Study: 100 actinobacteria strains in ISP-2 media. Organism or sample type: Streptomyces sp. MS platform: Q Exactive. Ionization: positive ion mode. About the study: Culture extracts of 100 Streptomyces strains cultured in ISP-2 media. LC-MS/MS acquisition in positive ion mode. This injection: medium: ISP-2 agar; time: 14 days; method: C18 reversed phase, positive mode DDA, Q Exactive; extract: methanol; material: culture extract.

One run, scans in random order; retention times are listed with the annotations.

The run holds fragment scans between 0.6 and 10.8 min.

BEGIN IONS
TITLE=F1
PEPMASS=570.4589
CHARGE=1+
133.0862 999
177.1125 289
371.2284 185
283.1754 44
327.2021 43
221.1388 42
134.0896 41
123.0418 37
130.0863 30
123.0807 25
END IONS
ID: C29H64NO9+; most likely C29H60O9 as [M+NH4]+. No structure assigned. Class: Organooxygen compounds. RT = 481 s.
Structure candidates for C29H60O9 [M+NH4]+, most likely first: CCCCCCCCCCCC(C)OCCOCCOCCOCCOCCOCCOCCOCCO 0.27 | CCCCCCCCCCCCCOCCOCCOCCOCCOCCOCCOCCOCCO 0.18 | none of these 0.55
Peaks: 371.2284 C16H35O9+ | 327.2021 C14H31O8+ | 283.1754 C12H27O7+ | 221.1388 C10H21O5+ | 177.1125 C8H17O4+ | 133.0862 C6H13O3+

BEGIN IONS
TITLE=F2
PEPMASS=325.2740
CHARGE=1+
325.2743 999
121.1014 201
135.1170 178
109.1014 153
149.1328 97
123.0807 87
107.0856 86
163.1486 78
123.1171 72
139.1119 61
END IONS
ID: Ion formula C20H37O3+; adduct and structure open. RT = 424 s.
Peaks: 325.2743 C20H37O3+ (precursor) | 163.1486 C12H19+ | 149.1328 C11H17+ | 139.1119 C9H15O+ | 135.1170 C10H15+ | 123.1171 C9H15+ | 121.1014 C9H13+ | 109.1014 C8H13+ | 107.0856 C8H11+

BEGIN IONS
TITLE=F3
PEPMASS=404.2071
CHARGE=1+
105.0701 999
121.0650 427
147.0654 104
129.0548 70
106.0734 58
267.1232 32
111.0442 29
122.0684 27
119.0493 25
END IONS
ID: C22H30NO6+; most likely C22H26O6 as [M+NH4]+. No structure assigned. RT = 356 s.
Structure candidates for C22H26O6 [M+NH4]+, most likely first: Cc1ccc(C2OC3COC(c4ccc(C)cc4)OC3C(C(O)CO)O2)cc1 0.47 | Cc1ccc(C2OCC(C(O)C(O)C3COC(c4ccc(C)cc4)O3)O2)cc1 0.09 | Cc1ccccc1C1OC2COC(c3ccccc3C)OC2C(C(O)CO)O1 0.04 | Cc1ccc(C2OCC(C3OC(c4ccc(C)cc4)OC3C(O)CO)O2)cc1 0.03 | none of these 0.37
Peaks: 147.0654 C6H11O4+ | 129.0548 C6H9O3+ | 121.0650 C8H9O+ | 105.0701 C8H9+

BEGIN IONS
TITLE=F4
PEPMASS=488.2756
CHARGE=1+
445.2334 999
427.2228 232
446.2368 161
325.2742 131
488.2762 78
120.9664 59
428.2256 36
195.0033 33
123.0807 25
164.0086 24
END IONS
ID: C22H44NNaO7P+; most likely C22H44NO7P as [M+Na]+. No structure assigned. Class: Glycerophospholipids. RT = 429 s.
Peaks: 488.2762 C22H44NNaO7P+ (precursor) | 445.2334 C20H39NaO7P+ loss of C2H5N | 427.2228 C20H37NaO6P+ loss of C2H7NO | 325.2742 C20H37O3+

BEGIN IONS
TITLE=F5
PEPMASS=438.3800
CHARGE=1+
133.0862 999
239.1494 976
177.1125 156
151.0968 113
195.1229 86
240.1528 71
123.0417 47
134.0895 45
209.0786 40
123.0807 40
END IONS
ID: C23H52NO6+; most likely C23H48O6 as [M+NH4]+. No structure assigned. Class: Organooxygen compounds. RT = 484 s.
Structure candidates for C23H48O6 [M+NH4]+, most likely first: 2-[2-[2-[2-(2-tridecoxyethoxy)ethoxy]ethoxy]ethoxy]ethanol, CCCCCCCCCCCCCOCCOCCOCCOCCOCCO 0.13 | CCCCCCCCCCCC(C)OCCOCCOCCOCCOCCO (in silico) 0.12 | none of these 0.75
Peaks: 239.1494 C10H23O6+ | 195.1229 C8H19O5+ | 151.0968 C6H15O4+

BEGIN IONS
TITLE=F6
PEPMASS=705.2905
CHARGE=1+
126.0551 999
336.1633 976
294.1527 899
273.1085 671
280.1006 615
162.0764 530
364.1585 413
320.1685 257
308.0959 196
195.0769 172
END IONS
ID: Best formula C31H45NO14S as [M+NH4]+; not identified further. RT = 265 s.
Peaks: 336.1633 C18H26NO3S+ | 320.1685 C18H26NO2S+ | 294.1527 C16H24NO2S+ | 280.1006 C14H18NO3S+ | 273.1085 C11H17N2O6+ | 195.0769 C9H11N2O3+ | 162.0764 C6H12NO4+ | 126.0551 C6H8NO2+

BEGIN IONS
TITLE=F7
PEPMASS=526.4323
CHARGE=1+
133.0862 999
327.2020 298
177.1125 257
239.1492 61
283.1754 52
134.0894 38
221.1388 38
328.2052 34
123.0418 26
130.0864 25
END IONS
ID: C27H60NO8+; most likely C27H56O8 as [M+NH4]+. No structure assigned. Class: Organooxygen compounds. RT = 482 s.
Structure candidates for C27H56O8 [M+NH4]+, most likely first: CCCCCCCCCCCCCOCCOCCOCCOCCOCCOCCOCCO 0.17 | CCCCCCCCCCCC(C)OCCOCCOCCOCCOCCOCCOCCO (in silico) 0.09 | none of these 0.74
Peaks: 327.2020 C14H31O8+ | 283.1754 C12H27O7+ | 239.1492 C10H23O6+

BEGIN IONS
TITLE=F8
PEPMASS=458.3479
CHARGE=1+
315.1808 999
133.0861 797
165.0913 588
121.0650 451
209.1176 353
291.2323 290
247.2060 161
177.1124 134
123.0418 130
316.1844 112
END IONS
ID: C25H48NO6+; most likely C25H44O6 as [M+NH4]+. No structure assigned. Class: Benzene and substituted derivatives. RT = 464 s.
Structure candidates for C25H44O6 [M+NH4]+, most likely first: CCCCCCC(C)(C)c1ccc(OCCOCCOCCOCCOCCO)cc1 0.43 | CCCCCCCCCc1ccc(OCCOCCOCCOCCOCCO)cc1 0.11 | CCCCCC(C)(CC)c1ccc(OCCOCCOCCOCCOCCO)cc1 0.04 | CCC(C)CCC(CC)c1ccc(OCCOCCOCCOCCOCCO)cc1 0.04 | none of these 0.38
Peaks: 315.1808 C16H27O6+ | 247.2060 C17H27O+ | 209.1176 C12H17O3+ | 165.0913 C10H13O2+ | 121.0650 C8H9O+

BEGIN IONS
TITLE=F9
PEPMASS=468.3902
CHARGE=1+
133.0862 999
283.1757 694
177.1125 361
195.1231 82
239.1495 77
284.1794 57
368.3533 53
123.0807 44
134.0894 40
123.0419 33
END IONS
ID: C24H54NO7+; most likely C24H50O7 as [M+NH4]+. No structure assigned. Class: Organooxygen compounds. RT = 468 s.
Structure candidates for C24H50O7 [M+NH4]+, most likely first: Hexaethylene glycol monododecyl ether, CCCCCCCCCCCCOCCOCCOCCOCCOCCOCCO 0.30 | CCCCCCCCCCC(C)OCCOCCOCCOCCOCCOCCO (in silico) 0.07 | CC(C)CC(C)CC(CC(C)C)OCCOCCOCCOCCOCCOCCO 0.07 | none of these 0.56
Peaks: 368.3533 C23H46NO2+ | 283.1757 C12H27O7+ | 239.1495 C10H23O6+ | 195.1231 C8H19O5+

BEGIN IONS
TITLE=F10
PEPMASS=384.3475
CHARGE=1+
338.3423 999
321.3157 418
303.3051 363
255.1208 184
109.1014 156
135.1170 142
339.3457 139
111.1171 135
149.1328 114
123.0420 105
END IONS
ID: C23H46NO3+; most likely C23H45NO3 as [M+H]+. No structure assigned. RT = 509 s.
Peaks: 338.3423 C22H44NO+ loss of CH2O2 | 321.3157 C22H41O+ loss of CH5NO2 | 303.3051 C22H39+ loss of CH7NO3 | 149.1328 C11H17+ | 135.1170 C10H15+ | 111.1171 C8H15+ | 109.1014 C8H13+

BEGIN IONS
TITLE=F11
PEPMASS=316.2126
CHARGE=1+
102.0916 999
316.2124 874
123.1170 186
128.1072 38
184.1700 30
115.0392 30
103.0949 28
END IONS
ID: C16H30NO5+; most likely C16H29NO5 as [M+H]+. No structure assigned. Class: Fatty Acyls. RT = 107 s.
Structure candidates for C16H29NO5 [M+H]+, most likely first: COC(=O)CCC(=O)OCCN1C(C)(C)CC(O)CC1(C)C 0.11 | CC1(C)CC(OC(=O)CCCC(=O)O)CC(C)(C)N1CCO (in silico) 0.03 | COC(=O)CCC(=O)OC1CC(C)(C)N(CCO)C(C)(C)C1 (in silico) 0.03 | none of these 0.83
Peaks: 316.2124 C16H30NO5+ (precursor) | 123.1170 C9H15+ | 102.0916 C5H12NO+

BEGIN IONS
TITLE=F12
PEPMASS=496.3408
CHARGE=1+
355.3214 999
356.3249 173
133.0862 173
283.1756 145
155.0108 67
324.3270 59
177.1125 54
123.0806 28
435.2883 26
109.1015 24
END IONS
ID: Fragments are those of a lysophosphatidylethanolamine. Mass fits LPE 19:0, C24H50NO7P, as [M+H]+. RT = 468 s.
Peaks: 355.3214 C22H43O3+ | 324.3270 C21H42NO+ | 155.0108 C3H8O5P+

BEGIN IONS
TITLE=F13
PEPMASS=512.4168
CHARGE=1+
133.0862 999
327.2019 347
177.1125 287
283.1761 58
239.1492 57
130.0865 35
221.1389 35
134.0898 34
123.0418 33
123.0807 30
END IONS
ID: C26H58NO8+; most likely C26H54O8 as [M+NH4]+. No structure assigned. Class: Organooxygen compounds. RT = 467 s.
Structure candidates for C26H54O8 [M+NH4]+, most likely first: Dodecylheptaglycol, CCCCCCCCCCCCOCCOCCOCCOCCOCCOCCOCCO 0.38 | CCCCCCCCCCC(C)OCCOCCOCCOCCOCCOCCOCCO (in silico) 0.04 | CCCCCCCC(CCCC)OCCOCCOCCOCCOCCOCCOCCO 0.04 | none of these 0.54
Peaks: 327.2019 C14H31O8+ | 283.1761 C12H27O7+ | 239.1492 C10H23O6+ | 177.1125 C8H17O4+ | 133.0862 C6H13O3+

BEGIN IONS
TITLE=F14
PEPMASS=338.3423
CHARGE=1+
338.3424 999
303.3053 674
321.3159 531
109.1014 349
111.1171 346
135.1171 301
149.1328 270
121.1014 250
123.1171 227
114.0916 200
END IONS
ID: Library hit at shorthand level: FA 22:1 amide | C22H43NO | [M+H]+. Compound class: fatty acid amide. RT = 530 s.
Peaks: 338.3424 C22H44NO+ (precursor) | 321.3159 C22H41O+ loss of NH3 | 303.3053 C22H39+ loss of H2O + NH3 | 149.1328 C11H17+ | 135.1171 C10H15+ | 123.1171 C9H15+ | 121.1014 C9H13+ | 114.0916 C6H12NO+ | 111.1171 C8H15+ | 109.1014 C8H13+

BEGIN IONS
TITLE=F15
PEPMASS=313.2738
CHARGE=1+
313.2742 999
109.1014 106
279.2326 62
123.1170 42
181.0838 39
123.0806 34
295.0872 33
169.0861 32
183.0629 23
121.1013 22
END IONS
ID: Ion formula C19H37O3+; adduct and structure open. RT = 440 s.
Peaks: 313.2742 C19H37O3+ (precursor) | 279.2326 C18H31O2+ loss of CH6O | 123.1170 C9H15+ | 121.1013 C9H13+ | 109.1014 C8H13+

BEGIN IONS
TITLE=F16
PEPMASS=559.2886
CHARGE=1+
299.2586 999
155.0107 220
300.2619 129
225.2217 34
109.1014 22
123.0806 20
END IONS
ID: Ion formula C24H48O12P+; adduct and structure open. Class: Glycerophospholipids. RT = 420 s.
Peaks: 299.2586 C18H35O3+ | 155.0107 C3H8O5P+
